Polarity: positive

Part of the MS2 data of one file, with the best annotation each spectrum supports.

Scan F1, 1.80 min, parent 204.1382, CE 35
71.0618: 17
87.0456: 41
131.0872: 16
145.0649: 100 C10H9O+ loss of C3H9N
145.1030: 7
146.0693: 8
149.0252: 13
173.0964: 37 C12H13O+ loss of CH5N
204.1385: 44 precursor
-> Ion formula C13H18NO+; adduct and structure open.

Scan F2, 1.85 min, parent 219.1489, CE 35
72.0815: 100 C4H10N+
73.0850: 4
90.9776: 4
155.0714: 2
159.0703: 2
160.0757: 32 C10H10NO+ loss of C3H9N
161.0797: 4
217.1062: 2
219.1493: 13 precursor
-> Ion C13H19N2O+, likely [M+H]+ of C13H18N2O; structure open. Likely class: Indoles and derivatives.
Possible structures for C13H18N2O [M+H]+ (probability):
4-HO-MET, CCN(C)CCc1c[nH]c2cccc(O)c12: 10%
N-despropyl ropinirole, CCCNCCc1cccc2c1CC(=O)N2: 5%
other: 85%

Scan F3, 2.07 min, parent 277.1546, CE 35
57.0708: 16 C4H9+
72.0815: 34 C4H10N+
149.0233: 100 C8H5O3+
157.0512: 3
176.0708: 16 C10H10NO2+
218.0832: 7
277.1540: 15 precursor
-> Ion formula C15H21N2O3+; adduct and structure open.

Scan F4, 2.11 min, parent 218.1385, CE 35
72.0815: 100 C4H10N+
73.0853: 3
83.0504: 3
111.0447: 6 C6H7O2+
155.0705: 8 C8H11O3+ loss of C2H9NO
159.0680: 7
160.0757: 30
173.0809: 9 C8H13O4+ loss of C2H7N
189.1090: 4
-> Ion formula C10H20NO4+; adduct and structure open.

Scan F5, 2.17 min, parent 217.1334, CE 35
72.0815: 100 C4H10N+
83.0505: 4
101.0611: 3
111.0445: 10
129.0564: 3
155.0703: 14
159.0701: 3
160.0757: 17 C10H10NO+ loss of C3H7N
173.0808: 12
181.1237: 2
215.1256: 9
-> Ion C13H17N2O+, likely [M+H]+ of C13H16N2O; structure open.
Possible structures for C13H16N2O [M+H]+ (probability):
Oc1ccc2[nH]cc(CCNC3CC3)c2c1 (in silico): 8%
3-[2-(prop-2-enylamino)ethyl]-1H-indol-5-ol, C=CCNCCc1c[nH]c2ccc(O)cc12: 6%
other: 86%

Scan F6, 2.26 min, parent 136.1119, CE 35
91.0548: 100 C7H7+ loss of C2H7N
92.0582: 7
119.0857: 24 C9H11+ loss of NH3
120.0907: 4
136.1121: 17 precursor
-> Ion formula C9H14N+; adduct and structure open. Likely class: Benzene and substituted derivatives.

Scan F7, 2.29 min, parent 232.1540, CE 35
86.0970: 100 C5H12N+
87.1003: 3
160.0755: 37
161.0791: 3
-> Ion formula C11H22NO4+; adduct and structure open. Likely class: Carboxylic acids and derivatives.

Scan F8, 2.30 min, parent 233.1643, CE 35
86.0970: 100 C5H12N+
87.1003: 7
160.0757: 42 C10H10NO+ loss of C4H11N
161.0793: 5
217.1071: 2
233.1648: 12 precursor
-> Ion C14H21N2O+, likely [M+H]+ of C14H20N2O; structure open. Likely class: Indoles and derivatives.

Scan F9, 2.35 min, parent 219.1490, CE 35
120.0808: 38 C8H10N+ loss of C5H9NO
121.0842: 4
160.1118: 3
178.1222: 100 C11H16NO+ loss of C2H3N
179.1257: 15
-> Ion formula C13H19N2O+; adduct and structure open.

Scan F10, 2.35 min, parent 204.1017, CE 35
71.0617: 21
87.0447: 87 C4H7O2+
149.0250: 26
174.0917: 70 C11H12NO+ loss of CH2O
204.1021: 100 precursor
-> Ion formula C12H14NO2+; adduct and structure open.
Possible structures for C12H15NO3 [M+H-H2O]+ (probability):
hydrocotarnine, COc1c2c(cc3c1OCO3)CCN(C)C2: 20%
other: 80%

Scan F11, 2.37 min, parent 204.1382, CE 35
71.0615: 6
72.0821: 4
87.0447: 24
100.0772: 6
105.0705: 14 C8H9+ loss of C5H9NO
131.0857: 11 C10H11+ loss of C3H7NO
145.0648: 44 C10H9O+ loss of C3H9N
146.0701: 7
167.1088: 3
173.0962: 22 C12H13O+ loss of CH5N
189.1147: 15 C12H15NO+•
204.1384: 100 precursor
-> Ion formula C13H18NO+; adduct and structure open.

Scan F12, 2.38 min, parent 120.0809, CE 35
91.0558: 3
93.0706: 8 C7H9+ loss of HCN
103.0547: 20 C8H7+ loss of NH3
118.0667: 3
118.0867: 5
120.0811: 100 precursor
-> Ion formula C8H10N+; adduct and structure open.

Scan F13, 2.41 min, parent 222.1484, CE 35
72.0823: 2
87.0447: 2
105.0704: 6 C8H9+
113.9640: 7
141.9587: 4
159.9691: 5
189.1149: 9
204.1116: 4
204.1384: 100 C13H18NO+ loss of H2O
205.1420: 18
222.1488: 10 precursor
-> Ion formula C13H20NO2+; adduct and structure open.

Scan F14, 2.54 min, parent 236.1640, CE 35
87.0455: 18
152.9489: 10
160.1124: 49 C11H14N+ loss of C3H8O2
170.9603: 19
173.0827: 9
192.0835: 9
194.0968: 42
217.1105: 18
218.1539: 100 C14H20NO+ loss of H2O
-> Ion formula C14H22NO2+; adduct and structure open.

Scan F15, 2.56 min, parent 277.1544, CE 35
57.0707: 11 C4H9+
72.0816: 73 C4H10N+
149.0234: 100 C8H5O3+
176.0707: 20 C10H10NO2+
218.0813: 18 C12H12NO3+ loss of C3H9N
-> Ion formula C15H21N2O3+; adduct and structure open.

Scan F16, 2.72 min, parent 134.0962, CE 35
56.0506: 3
71.0304: 2
73.0661: 2
91.0556: 3
115.0545: 6
117.0702: 32 C9H9+ loss of NH3
118.0743: 3
132.0823: 1
134.0965: 100 precursor
-> Ion formula C9H12N+; adduct and structure open.

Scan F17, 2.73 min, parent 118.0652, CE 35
72.0457: 6
91.0547: 100 C7H7+ loss of HCN
100.1132: 6
115.0545: 40
116.0590: 7
118.0665: 35
-> Ion formula C8H8N+; adduct and structure open.

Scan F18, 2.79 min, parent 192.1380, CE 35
59.0500: 2
91.0548: 5 C7H7+
100.0248: 3
115.0547: 2
117.0701: 18 C9H9+ loss of C3H9NO
118.0734: 2
128.0193: 14
129.0214: 2
133.0648: 37 C9H9O+ loss of C3H9N
133.0887: 4
134.0684: 4
134.0964: 68 C9H12N+ loss of C3H6O
135.1001: 8
146.0297: 3
161.0960: 92 C11H13O+ loss of CH5N
162.0995: 14
174.1277: 2
192.1381: 100 precursor
-> Ion C12H18NO+, likely [M+H]+ of C12H17NO; structure open.
Possible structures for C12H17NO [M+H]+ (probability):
5-MAPDB, CNC(C)Cc1ccc2c(c1)CCO2: 39%
CNC(C)Cc1cccc2c1OCC2 (in silico): 3%
other: 58%
